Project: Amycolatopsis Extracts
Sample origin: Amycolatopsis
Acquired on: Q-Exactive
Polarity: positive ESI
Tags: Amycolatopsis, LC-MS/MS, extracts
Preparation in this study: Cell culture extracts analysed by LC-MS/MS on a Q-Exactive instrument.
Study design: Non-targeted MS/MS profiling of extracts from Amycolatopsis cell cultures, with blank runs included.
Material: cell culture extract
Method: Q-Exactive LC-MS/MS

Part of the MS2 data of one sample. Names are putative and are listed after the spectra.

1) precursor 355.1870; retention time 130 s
strong (>30%): 194.118 [C11H16NO2+] 211.144 [C11H19N2O2+] 212.128 [C11H18NO3+] 309.180 [C16H25N2O4+ (CH2O2 lost)] 319.165 [C17H23N2O4+ (2 H2O lost)] 355.186 [precursor]
medium (5-30%): 86.097 [C5H12N+] 97.028 [C5H5O2+] 139.087 [C7H11N2O+] 166.123 [C10H16NO+] 167.082 [C8H11N2O2+] 221.128 [C12H17N2O2+] 223.144 [C12H19N2O2+] 337.175 [C17H25N2O5+ (H2O lost)]
weak (<5%): 98.060 [C5H8NO+] 99.044 [C5H7O2+] 235.108 [C12H15N2O3+] 291.170 [C16H23N2O3+ (CH2O2 + H2O lost)] 307.164 [C16H23N2O4+ (CH4O2 lost)]
2) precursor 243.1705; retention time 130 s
strong (>30%): 186.149 [C10H20NO2+ (C2H3NO lost)] 243.170 [precursor]
medium (5-30%): 84.081 [C5H10N+] 86.097 [C5H12N+] 130.086 [C6H12NO2+] 140.143 [C9H18N+] 197.165 [C11H21N2O+ (CH2O2 lost)]
3) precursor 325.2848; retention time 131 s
strong (>30%): 194.190 [C13H24N+] 325.285 [precursor]
medium (5-30%): 81.070 [C6H9+] 123.117 [C9H15+] 165.164 [C12H21+] 177.164 [C13H21+]
weak (<5%): 135.117 [C10H15+]
4) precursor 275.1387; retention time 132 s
strong (>30%): 158.060 [C10H8NO+] 229.134 [C14H17N2O+ (CH2O2 lost)] 275.139 [precursor]
medium (5-30%): 130.065 [C9H8N+] 130.086 [C6H12NO2+] 142.086 [C7H12NO2+] 160.076 [C10H10NO+] 175.087 [C10H11N2O+]
weak (<5%): 98.096 [C6H12N+] 204.066 [C11H10NO3+ (C4H9N lost)]
5) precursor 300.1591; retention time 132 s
strong (>30%): 136.112 [C9H14N+] 300.159 [precursor]
medium (5-30%): 119.049 [C8H7O+] 123.044 [C7H7O2+] 147.044 [C9H7O2+] 165.055 [C9H9O3+]
6) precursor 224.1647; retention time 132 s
strong (>30%): 148.112 [C10H14N+ (C3H8O2 lost)] 206.154 [C13H20NO+ (H2O lost)] 224.165 [precursor]
medium (5-30%): 118.065 [C8H8N+] 120.081 [C8H10N+] 188.143 [C13H18N+ (2 H2O lost)]
weak (<5%): 84.081 [C5H10N+] 146.096 [C10H12N+ (C3H10O2 lost)] 147.104
7) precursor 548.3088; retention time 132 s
strong (>30%): 183.149 [C10H19N2O+] 211.144 [C11H19N2O2+] 286.176 [C13H24N3O4+]
medium (5-30%): 86.097 [C5H12N+] 136.076 [C8H10NO+] 189.123 [C8H17N2O3+] 215.139 [C10H19N2O3+] 216.143 235.144 [C13H19N2O2+]
8) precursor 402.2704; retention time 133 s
strong (>30%): 89.060 [C4H9O2+] 133.086 [C6H13O3+]
medium (5-30%): 86.097 87.044 [C4H7O2+] 177.112 [C8H17O4+] 385.244 [C17H37O9+ (NH3 lost)]
9) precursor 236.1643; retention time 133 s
strong (>30%): 121.065 [C8H9O+] 236.164 [precursor]
medium (5-30%): 122.096 [C8H12N+] 190.122 [C12H16NO+ (C2H6O lost)]
weak (<5%): 84.081 [C5H10N+] 86.097 [C5H12N+] 119.049 [C8H7O+] 120.081 [C8H10N+] 123.044 [C7H7O2+] 129.102 136.076 [C8H10NO+] 147.044 165.055
10) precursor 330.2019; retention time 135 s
strong (>30%): 128.107 [C7H14NO+]
medium (5-30%): 86.097 [C5H12N+] 100.112 [C6H14N+] 118.086 [C5H12NO2+] 139.123 [C8H15N2+] 157.134 [C8H17N2O+] 167.118 [C9H15N2O+] 171.113 [C8H15N2O2+] 185.128 [C9H17N2O2+] 195.113 [C10H15N2O2+] 213.123 [C10H17N2O3+] 217.118 [C9H17N2O4+] 298.118 330.206 [precursor]
weak (<5%): 129.102 [C6H13N2O+] 175.108 [C7H15N2O3+] 284.197 [C14H26N3O3+ (CH2O2 lost)]
11) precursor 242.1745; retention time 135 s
strong (>30%): 114.055 [C5H8NO2+] 128.071 [C6H10NO2+] 242.175 [precursor]
medium (5-30%): 100.076 [C5H10NO+] 224.090
weak (<5%): 127.075 [C7H11O2+]
12) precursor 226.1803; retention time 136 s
strong (>30%): 98.060 [C5H8NO+] 116.071 [C5H10NO2+] 226.180 [precursor]
medium (5-30%): 87.044 [C4H7O2+]

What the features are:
1 (355.1870): Ion formula C17H27N2O6+; adduct and structure open.
2 (243.1705): Ion C12H23N2O3+, likely [M+H]+ of C12H22N2O3; structure open. Class: Carboxylic acids and derivatives.
3 (325.2848): Ion C19H37N2O2+, likely [M+H]+ of C19H36N2O2; structure open. Class: Carboxylic acids and derivatives.
4 (275.1387): Ion C15H19N2O3+, likely [M+H]+ of C15H18N2O3; structure open. Class: Carboxylic acids and derivatives.
Possible structures for C15H18N2O3 [M+H]+ (probability): CC(C)C1NC(C(=O)O)CC12C(=O)Nc1ccccc12 (in silico) 0.16 | none of these 0.84
5 (300.1591): Best ion formula, uncertain: C18H22NO3+.
6 (224.1647): Ion C13H22NO2+, likely [M+H]+ of C13H21NO2; structure open. Class: Benzene and substituted derivatives.
Possible structures for C13H21NO2 [M+H]+ (probability): 1-[N-(2-hydroxypropyl)-4-methylanilino]propan-2-ol, Cc1ccc(N(CC(C)O)CC(C)O)cc1 0.34 | 1-[N-(2-hydroxypropyl)-3-methylanilino]propan-2-ol, Cc1cccc(N(CC(C)O)CC(C)O)c1 0.15 | 1-[N-(2-hydroxypropyl)-2-methylanilino]propan-2-ol, Cc1ccccc1N(CC(C)O)CC(C)O 0.06 | none of these 0.45
7 (548.3088): Ion formula C27H42N5O7+; adduct and structure open. Class: Polypeptides.
8 (402.2704): Ion C17H40NO9+, likely [M+NH4]+ of C17H36O9; structure open. Class: Organooxygen compounds.
Possible structures for C17H36O9 [M+NH4]+ (probability): COCCOCCOCCOCCOCCOCCOCCOCCO 0.23 | OCCOCCOCCOCCCOCCOCCOCCOCCO (in silico) 0.06 | OCCOCCOCCCOCCOCCOCCOCCOCCO (in silico) 0.03 | none of these 0.68
9 (236.1643): Ion C14H22NO2+, likely [M+H]+ of C14H21NO2; structure open.
Possible structures for C14H21NO2 [M+H]+ (probability): N-hexanoyltyramine, CCCCCC(=O)NCCc1ccc(O)cc1 0.20 | N-[2-(4-hydroxyphenyl)ethyl]-3-methylpentanamide, CCC(C)CC(=O)NCCc1ccc(O)cc1 0.13 | none of these 0.67
10 (330.2019): Ion C15H28N3O5+, likely [M+H]+ of C15H27N3O5; structure open. Class: Carboxylic acids and derivatives.
11 (242.1745): Ion C13H24NO3+, likely [M+H]+ of C13H23NO3; structure open.
Possible structures for C13H23NO3 [M+H]+ (probability): CCCCCC=CCN1CC(O)CC1C(=O)O (in silico) 0.16 | none of these 0.84
12 (226.1803): Ion formula C13H24NO2+; adduct and structure open.
Possible structures for C13H23NO2 [M+H]+ (probability): CC(C)(C)C1=CCN(CCCC(=O)O)CC1 (in silico) 0.13 | none of these 0.87
